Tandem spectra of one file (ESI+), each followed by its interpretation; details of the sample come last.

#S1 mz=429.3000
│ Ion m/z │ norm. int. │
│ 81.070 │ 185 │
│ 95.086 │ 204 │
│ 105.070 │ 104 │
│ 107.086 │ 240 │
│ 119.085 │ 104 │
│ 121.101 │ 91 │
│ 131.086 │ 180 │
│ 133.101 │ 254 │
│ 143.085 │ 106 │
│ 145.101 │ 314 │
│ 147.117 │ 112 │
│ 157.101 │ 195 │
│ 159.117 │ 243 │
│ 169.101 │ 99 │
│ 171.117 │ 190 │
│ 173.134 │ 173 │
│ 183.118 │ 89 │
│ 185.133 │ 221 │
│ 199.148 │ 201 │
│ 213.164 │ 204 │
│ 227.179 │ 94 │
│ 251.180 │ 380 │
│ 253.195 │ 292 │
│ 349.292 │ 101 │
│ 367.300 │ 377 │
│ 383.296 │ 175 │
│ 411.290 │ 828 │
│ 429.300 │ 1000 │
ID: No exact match. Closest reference: Varanic acid, CC(CCC(O)C(C)C(=O)O)C1CCC2C3C(O)CC4CC(O)CCC4(C)C3CC(O)C12C ([M+H-2H2O]+ 431.3156), shifted by -2.0157 (-H2). That gives C27H41O4+. The formula is firmer than the structure. RT 5.2 min.
Fragment ions: 429.300 = precursor; 411.290 = C27H39O3+ loss of H2O; 367.300 = C26H39O+ loss of CH2O3; 253.195 = C19H25+ loss of C8H16O4; 251.180 = C19H23+ loss of C8H18O4; 227.179 = C17H23+; 213.164 = C16H21+; 199.148 = C15H19+; 185.133 = C14H17+; 183.118 = C14H15+; 173.134 = C13H17+; 171.117 = C13H15+; 169.101 = C13H13+; 159.117 = C12H15+; 157.101 = C12H13+; 147.117 = C11H15+; 145.101 = C11H13+; 143.085 = C11H11+; 133.101 = C10H13+; 131.086 = C10H11+; 121.101 = C9H13+; 119.085 = C9H11+; 107.086 = C8H11+; 105.070 = C8H9+

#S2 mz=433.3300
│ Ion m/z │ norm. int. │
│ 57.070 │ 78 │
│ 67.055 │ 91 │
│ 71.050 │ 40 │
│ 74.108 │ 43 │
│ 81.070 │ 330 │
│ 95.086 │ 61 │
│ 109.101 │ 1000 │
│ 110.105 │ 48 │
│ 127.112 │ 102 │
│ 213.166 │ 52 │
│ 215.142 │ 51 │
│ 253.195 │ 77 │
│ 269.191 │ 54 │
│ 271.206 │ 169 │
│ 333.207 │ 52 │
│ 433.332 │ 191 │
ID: Composition C27H45O4+; not identified further. (p = 0.96). RT 5.1 min.
Fragment ions: 433.332 = precursor; 333.207 = C20H29O4+ loss of C7H16; 271.206 = C19H27O+ loss of C8H18O3; 127.112 = C8H15O+; 109.101 = C8H13+; 95.086 = C7H11+; 81.070 = C6H9+; 71.050 = C4H7O+; 67.055 = C5H7+; 57.070 = C4H9+
Ranked candidates for C27H44O4 [M+H]+: C=C1CCC(O)CC1=CC=C1CCCC2(C)C1CCC2(O)C(C)(O)CCC(O)C(C)C 0.06; C=C1CCC(O)CC1=CC=C1CCCC2(C)C1CCC2(O)C(C)(O)CC(O)CC(C)C 0.06; C=C1C(=CC=C2CCCC3(C)C2CCC3C(C)C(O)CCC(C)(C)O)CC(O)CC1O 0.04; C=C1CCC(O)CC1=CC=C1CCCC2(C)C1CCC2(O)C(C)(O)CCCC(C)(C)O 0.03; not listed 0.81

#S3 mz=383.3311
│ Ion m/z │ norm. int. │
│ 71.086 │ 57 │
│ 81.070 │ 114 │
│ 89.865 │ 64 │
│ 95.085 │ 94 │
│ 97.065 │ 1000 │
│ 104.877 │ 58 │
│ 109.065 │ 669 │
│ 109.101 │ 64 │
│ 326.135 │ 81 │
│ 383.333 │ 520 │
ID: Composition C27H43O+; not identified further. (p = 1.00). RT 6.1 min.
Fragment ions: 383.333 = precursor; 109.101 = C8H13+; 109.065 = C7H9O+; 97.065 = C6H9O+; 95.085 = C7H11+; 81.070 = C6H9+; 71.086 = C5H11+

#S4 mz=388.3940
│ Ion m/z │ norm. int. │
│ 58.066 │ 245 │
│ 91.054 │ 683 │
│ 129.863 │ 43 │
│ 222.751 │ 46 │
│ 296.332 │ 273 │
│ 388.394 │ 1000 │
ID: Composition C27H50N+; not identified further. (p = 1.00). RT 7.6 min.
Fragment ions: 388.394 = precursor; 296.332 = C20H42N+ loss of C7H8; 91.054 = C7H7+; 58.066 = C3H8N+

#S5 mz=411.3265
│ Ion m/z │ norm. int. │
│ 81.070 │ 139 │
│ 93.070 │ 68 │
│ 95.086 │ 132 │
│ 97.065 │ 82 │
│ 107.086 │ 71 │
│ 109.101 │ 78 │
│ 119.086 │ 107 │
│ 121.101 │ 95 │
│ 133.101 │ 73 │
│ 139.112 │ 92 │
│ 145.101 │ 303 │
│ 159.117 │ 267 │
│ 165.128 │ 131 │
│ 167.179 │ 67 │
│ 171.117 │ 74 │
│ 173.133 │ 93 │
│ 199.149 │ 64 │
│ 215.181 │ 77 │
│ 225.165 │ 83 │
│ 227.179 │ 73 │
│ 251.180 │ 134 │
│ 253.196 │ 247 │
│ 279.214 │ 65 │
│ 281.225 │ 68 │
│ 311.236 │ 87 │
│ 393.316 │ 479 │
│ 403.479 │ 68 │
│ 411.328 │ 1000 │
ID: Composition C28H43O2+; not identified further. (p = 0.98). RT 4.4 min.
Fragment ions: 411.328 = precursor; 393.316 = C28H41O+ loss of H2O; 311.236 = C22H31O+ loss of C6H12O; 253.196 = C19H25+ loss of C9H18O2; 251.180 = C19H23+ loss of C9H20O2; 225.165 = C17H21+ loss of C11H22O2; 199.149 = C15H19+; 173.133 = C13H17+; 171.117 = C13H15+; 167.179 = C12H23+; 165.128 = C11H17O+; 159.117 = C12H15+; 145.101 = C11H13+; 139.112 = C9H15O+; 133.101 = C10H13+; 121.101 = C9H13+; 119.086 = C9H11+; 109.101 = C8H13+; 107.086 = C8H11+; 97.065 = C6H9O+; 95.086 = C7H11+; 93.070 = C7H9+; 81.070 = C6H9+

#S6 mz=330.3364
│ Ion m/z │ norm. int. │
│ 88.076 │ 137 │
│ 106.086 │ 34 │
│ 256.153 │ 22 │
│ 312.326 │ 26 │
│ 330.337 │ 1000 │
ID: Composition C20H44NO2+; not identified further. (p = 1.00). RT 6.1 min.
Fragment ions: 330.337 = precursor; 312.326 = C20H42NO+ loss of H2O

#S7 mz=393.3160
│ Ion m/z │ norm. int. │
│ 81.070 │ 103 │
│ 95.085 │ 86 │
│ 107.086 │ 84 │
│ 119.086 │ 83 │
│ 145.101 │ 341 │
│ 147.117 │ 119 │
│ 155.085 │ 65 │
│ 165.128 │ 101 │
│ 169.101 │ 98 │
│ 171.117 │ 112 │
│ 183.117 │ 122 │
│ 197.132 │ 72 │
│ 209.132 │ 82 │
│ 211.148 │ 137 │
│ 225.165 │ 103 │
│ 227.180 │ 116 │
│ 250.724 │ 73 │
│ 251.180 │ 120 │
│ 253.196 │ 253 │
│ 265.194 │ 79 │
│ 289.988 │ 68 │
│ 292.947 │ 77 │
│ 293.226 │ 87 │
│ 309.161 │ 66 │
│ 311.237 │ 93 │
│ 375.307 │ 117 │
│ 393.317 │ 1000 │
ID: Level 4: C28H41O+. Co-elutes with S5, which gives this ion as a fragment: possibly formed in the source. RT 4.4 min.
Fragment ions: 393.317 = precursor; 311.237 = C22H31O+ loss of C6H10; 293.226 = C22H29+ loss of C6H12O; 253.196 = C19H25+ loss of C9H16O; 251.180 = C19H23+ loss of C9H18O; 227.180 = C17H23+ loss of C11H18O; 225.165 = C17H21+ loss of C11H20O; 211.148 = C16H19+ loss of C12H22O; 209.132 = C16H17+ loss of C12H24O; 197.132 = C15H17+ loss of C13H24O; 183.117 = C14H15+; 171.117 = C13H15+; 169.101 = C13H13+; 165.128 = C11H17O+; 155.085 = C12H11+; 147.117 = C11H15+; 145.101 = C11H13+; 119.086 = C9H11+; 107.086 = C8H11+; 95.085 = C7H11+; 81.070 = C6H9+

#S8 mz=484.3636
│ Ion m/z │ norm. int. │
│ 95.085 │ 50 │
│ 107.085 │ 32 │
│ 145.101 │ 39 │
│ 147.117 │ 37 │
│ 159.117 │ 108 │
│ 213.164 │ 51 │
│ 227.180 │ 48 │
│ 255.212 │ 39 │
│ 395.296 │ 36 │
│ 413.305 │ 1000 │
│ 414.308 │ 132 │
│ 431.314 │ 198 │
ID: C27H50NO6+; most likely C27H46O6 as [M+NH4]+. No structure assigned. (p = 0.94). RT 5.0 min.
Fragment ions: 413.305 = C27H41O3+ loss of H9NO3; 227.180 = C17H23+; 213.164 = C16H21+; 159.117 = C12H15+; 95.085 = C7H11+
Ranked candidates for C27H46O6 [M+NH4]+: CC(CCC(O)C(C)C(=O)O)C1CCC2C3C(O)CC4CC(O)CCC4(C)C3CC(O)C12C 0.13; CC(CCCC(C)(O)C(=O)O)C1CCC2C3C(O)CC4CC(O)CCC4(C)C3CC(O)C12C 0.11; CC(CCC(O)C(C)C(=O)O)C1C(O)CC2C3C(O)CC4CC(O)CCC4(C)C3CCC21C 0.03; not listed 0.73

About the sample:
Organism or sample type: Mus musculus
Instrument: Q Exactive
Study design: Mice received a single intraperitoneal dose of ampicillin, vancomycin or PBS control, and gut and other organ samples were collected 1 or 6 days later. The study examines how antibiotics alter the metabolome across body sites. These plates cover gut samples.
Sample metadata: material: gallbladder; method: reverse phase C18, positive ESI, Q Exactive; extract: methanol-water (1:1)
Project: ABX 3D Mouse Plates 1-16
